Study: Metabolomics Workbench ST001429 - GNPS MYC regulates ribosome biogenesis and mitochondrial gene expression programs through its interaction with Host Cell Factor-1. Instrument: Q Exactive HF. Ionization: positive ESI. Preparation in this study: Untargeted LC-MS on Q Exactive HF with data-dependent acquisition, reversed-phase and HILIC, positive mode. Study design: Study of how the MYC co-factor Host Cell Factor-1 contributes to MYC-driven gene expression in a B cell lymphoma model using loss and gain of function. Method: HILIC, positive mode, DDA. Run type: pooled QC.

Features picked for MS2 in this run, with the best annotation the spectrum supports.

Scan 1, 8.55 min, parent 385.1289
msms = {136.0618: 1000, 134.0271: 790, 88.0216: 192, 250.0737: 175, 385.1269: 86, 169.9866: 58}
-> [M+H]+ of C14H20N6O5S: S-adenosylhomocysteine, Nc1ncnc2c1ncn2C1OC(CSCCC(N)C(=O)O)C(O)C1O. Likely class: 5'-deoxyribonucleosides.
Chance of each structure for C14H20N6O5S [M+H]+: S-adenosylhomocysteine, Nc1ncnc2c1ncn2C1OC(CSCCC(N)C(=O)O)C(O)C1O, p=91%; not listed, p=9%
Peak formulas, by exact mass: 88.0216 C3H6NS+; 134.0271 C4H8NO2S+ (piece *SCCC(N)C(=O)O); 136.0618 C5H6N5+ protonated adenine; 250.0737 C9H16NO5S+ (piece *C1OC(CSCCC(N)C(=O)O)C(O)C1O); 385.1269 C14H21N6O5S+ (precursor)

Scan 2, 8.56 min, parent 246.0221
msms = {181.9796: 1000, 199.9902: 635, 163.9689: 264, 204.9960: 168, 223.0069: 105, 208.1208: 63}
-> No confident match or formula.

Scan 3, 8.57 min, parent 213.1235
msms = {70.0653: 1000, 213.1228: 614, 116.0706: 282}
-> C10H17N2O3+; most likely C10H16N2O3 as [M+H]+. No structure assigned. Likely class: Carboxylic acids and derivatives.
Chance of each structure for C10H16N2O3 [M+H]+: Pro-Pro, O=C(O)C1CCCN1C(=O)C1CCCN1, p=40%; not listed, p=60%
Peak formulas, by exact mass: 70.0653 C4H8N+ (C6H9NO3 lost); 116.0706 C5H10NO2+ (C5H7NO lost); 213.1228 C10H17N2O3+ (precursor)

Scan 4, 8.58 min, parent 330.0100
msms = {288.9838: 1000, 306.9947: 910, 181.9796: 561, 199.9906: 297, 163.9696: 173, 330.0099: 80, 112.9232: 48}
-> Unassigned.

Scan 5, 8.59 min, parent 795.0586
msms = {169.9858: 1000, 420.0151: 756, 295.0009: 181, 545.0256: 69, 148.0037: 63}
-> No annotation.

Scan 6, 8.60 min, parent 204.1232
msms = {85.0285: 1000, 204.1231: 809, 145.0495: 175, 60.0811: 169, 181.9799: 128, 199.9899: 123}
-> Composition C9H18NO4+; not identified further. Likely class: Carboxylic acids and derivatives.
Peak formulas, by exact mass: 60.0811 C3H10N+ (C6H8O4 lost); 85.0285 C4H5O2+ (C5H13NO2 lost); 145.0495 C6H9O4+ (C3H9N lost); 204.1231 C9H18NO4+ (precursor)

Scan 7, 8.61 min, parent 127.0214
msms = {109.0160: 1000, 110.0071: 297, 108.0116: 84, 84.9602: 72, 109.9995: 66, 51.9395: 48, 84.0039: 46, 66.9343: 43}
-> Unassigned.

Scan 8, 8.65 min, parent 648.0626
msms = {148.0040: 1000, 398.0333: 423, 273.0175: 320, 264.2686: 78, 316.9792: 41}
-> Not annotated.

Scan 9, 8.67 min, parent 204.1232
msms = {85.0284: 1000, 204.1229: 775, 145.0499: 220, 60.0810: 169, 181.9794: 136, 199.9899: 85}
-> Composition C9H18NO4+; not identified further. Likely class: Carboxylic acids and derivatives.
Peak formulas, by exact mass: 60.0810 C3H10N+ (C6H8O4 lost); 85.0284 C4H5O2+ (C5H13NO2 lost); 145.0499 C6H9O4+ (C3H9N lost); 204.1229 C9H18NO4+ (precursor)

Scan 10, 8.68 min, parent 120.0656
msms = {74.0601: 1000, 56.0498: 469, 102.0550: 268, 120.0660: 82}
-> C4H10NO3+; most likely C4H9NO3 as [M+H]+. No structure assigned. Likely class: Carboxylic acids and derivatives.
Chance of each structure for C4H9NO3 [M+H]+: threonine, CC(O)C(N)C(=O)O, p=16%; not listed, p=84%
Peak formulas, by exact mass: 56.0498 C3H6N+ (CH2O2 + H2O lost); 74.0601 C3H8NO+ (CH2O2 lost); 102.0550 C4H8NO2+ (H2O lost); 120.0660 C4H10NO3+ (precursor)

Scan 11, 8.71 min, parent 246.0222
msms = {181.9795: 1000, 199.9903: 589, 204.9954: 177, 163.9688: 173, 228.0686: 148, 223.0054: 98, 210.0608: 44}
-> Unassigned.

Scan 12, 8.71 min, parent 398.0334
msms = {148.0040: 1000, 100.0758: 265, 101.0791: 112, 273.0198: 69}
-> Not annotated.

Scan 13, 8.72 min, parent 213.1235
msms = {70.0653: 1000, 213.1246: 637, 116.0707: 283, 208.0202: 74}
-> C10H17N2O3+; most likely C10H16N2O3 as [M+H]+. No structure assigned. Likely class: Carboxylic acids and derivatives.
Chance of each structure for C10H16N2O3 [M+H]+: Pro-Pro, O=C(O)C1CCCN1C(=O)C1CCCN1, p=48%; not listed, p=52%
Peak formulas, by exact mass: 70.0653 C4H8N+ (C6H9NO3 lost); 116.0707 C5H10NO2+ (C5H7NO lost); 213.1246 C10H17N2O3+ (precursor)

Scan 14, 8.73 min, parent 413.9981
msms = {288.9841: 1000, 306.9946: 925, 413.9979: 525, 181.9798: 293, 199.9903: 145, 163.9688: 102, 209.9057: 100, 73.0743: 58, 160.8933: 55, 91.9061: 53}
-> Unassigned.

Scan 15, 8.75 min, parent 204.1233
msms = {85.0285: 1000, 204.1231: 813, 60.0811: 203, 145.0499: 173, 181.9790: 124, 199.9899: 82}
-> Composition C9H18NO4+; not identified further. Likely class: Carboxylic acids and derivatives.
Peak formulas, by exact mass: 60.0811 C3H10N+ (C6H8O4 lost); 85.0285 C4H5O2+ (C5H13NO2 lost); 145.0499 C6H9O4+ (C3H9N lost); 204.1231 C9H18NO4+ (precursor)

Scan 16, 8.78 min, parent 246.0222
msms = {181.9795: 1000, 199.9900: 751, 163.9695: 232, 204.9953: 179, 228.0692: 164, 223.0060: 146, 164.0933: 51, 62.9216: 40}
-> Unassigned.

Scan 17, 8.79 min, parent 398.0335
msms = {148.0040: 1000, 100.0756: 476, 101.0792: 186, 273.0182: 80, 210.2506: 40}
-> Unknown.

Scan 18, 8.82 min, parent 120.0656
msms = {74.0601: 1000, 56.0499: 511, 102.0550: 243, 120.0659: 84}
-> C4H10NO3+; most likely C4H9NO3 as [M+H]+. No structure assigned. Likely class: Carboxylic acids and derivatives.
Chance of each structure for C4H9NO3 [M+H]+: threonine, CC(O)C(N)C(=O)O, p=16%; not listed, p=84%
Peak formulas, by exact mass: 56.0499 C3H6N+ (CH2O2 + H2O lost); 74.0601 C3H8NO+ (CH2O2 lost); 102.0550 C4H8NO2+ (H2O lost); 120.0659 C4H10NO3+ (precursor)

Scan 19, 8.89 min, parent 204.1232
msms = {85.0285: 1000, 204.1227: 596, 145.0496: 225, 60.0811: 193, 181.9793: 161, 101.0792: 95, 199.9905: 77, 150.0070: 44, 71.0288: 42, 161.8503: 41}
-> Composition C9H18NO4+; not identified further. Likely class: Carboxylic acids and derivatives.
Peak formulas, by exact mass: 60.0811 C3H10N+ (C6H8O4 lost); 85.0285 C4H5O2+ (C5H13NO2 lost); 145.0496 C6H9O4+ (C3H9N lost); 204.1227 C9H18NO4+ (precursor)

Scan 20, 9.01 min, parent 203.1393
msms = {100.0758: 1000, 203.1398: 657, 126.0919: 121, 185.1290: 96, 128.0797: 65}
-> C9H19N2O3+; most likely C9H18N2O3 as [M+H]+. No structure assigned.
Chance of each structure for C9H18N2O3 [M+H]+: N-Acetylisoputreanine, CC(=O)NCCCNCCCC(=O)O, p=33%; not listed, p=67%
Peak formulas, by exact mass: 100.0758 C5H10NO+ (C4H9NO2 lost); 126.0919 C7H12NO+ (C2H7NO2 lost); 185.1290 C9H17N2O2+ (H2O lost); 203.1398 C9H19N2O3+ (precursor)

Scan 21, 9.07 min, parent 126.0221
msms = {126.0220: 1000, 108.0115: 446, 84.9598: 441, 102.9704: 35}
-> [M+H]+ of C2H7NO3S: Taurine, NCCS(=O)(=O)O. Likely class: Organic sulfonic acids and derivatives.
Chance of each structure for C2H7NO3S [M+H]+: Taurine, NCCS(=O)(=O)O, p=97%; not listed, p=3%
Peak formulas, by exact mass: 108.0115 C2H6NO2S+ (H2O lost); 126.0220 C2H8NO3S+ (precursor)

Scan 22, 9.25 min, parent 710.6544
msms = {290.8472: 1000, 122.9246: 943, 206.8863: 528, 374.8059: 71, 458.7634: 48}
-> No confident match or formula.

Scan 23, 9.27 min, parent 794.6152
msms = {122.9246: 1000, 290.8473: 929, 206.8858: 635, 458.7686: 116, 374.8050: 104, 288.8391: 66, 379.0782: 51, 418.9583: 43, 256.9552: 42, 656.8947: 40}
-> No annotation.

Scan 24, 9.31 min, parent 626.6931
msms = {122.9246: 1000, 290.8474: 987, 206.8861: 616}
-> No confident match or formula.

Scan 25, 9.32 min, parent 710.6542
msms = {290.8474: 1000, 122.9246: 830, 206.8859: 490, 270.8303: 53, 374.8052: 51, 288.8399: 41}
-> No annotation.
